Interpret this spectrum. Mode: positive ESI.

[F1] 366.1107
mz: 84.081 h: 55 label: C5H10N+ / mz: 86.097 h: 12 label: C5H12N+ / mz: 100.076 h: 30 label: C5H10NO+ / mz: 107.049 h: 7 label: C7H7O+ / mz: 126.079 h: 19 / mz: 127.087 h: 92 label: C6H11N2O+ / mz: 136.051 h: 19 label: C6H6N3O+ / mz: 142.086 h: 6 label: C7H12NO2+ / mz: 159.044 h: 30 label: C10H7O2+ / mz: 163.039 h: 10 label: C9H7O3+ / mz: 175.062 h: 7 / mz: 220.990 h: 100 / mz: 223.006 h: 19 label: C10H7O4S+ loss of C6H13N3O / mz: 250.017 h: 24 label: C11H8NO4S+ loss of C5H12N2O / mz: 257.128 h: 15 / mz: 285.123 h: 38 label: C16H17N2O3+ loss of H3NO2S / mz: 306.080 h: 9 label: C15H16NO4S+ loss of CH4N2O / mz: 323.106 h: 12 label: C15H19N2O4S+ loss of HNCO
Best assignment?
C16H20N3O5S+; most likely C16H19N3O5S as [M+H]+. No structure assigned. (p = 0.80). It comes off at 11.1 min.

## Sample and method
Source given for the study: environmental samples
Study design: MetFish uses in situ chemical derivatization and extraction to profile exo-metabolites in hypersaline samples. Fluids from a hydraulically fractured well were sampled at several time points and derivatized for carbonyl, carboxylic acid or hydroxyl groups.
Method: carboxylic derivatization
Project: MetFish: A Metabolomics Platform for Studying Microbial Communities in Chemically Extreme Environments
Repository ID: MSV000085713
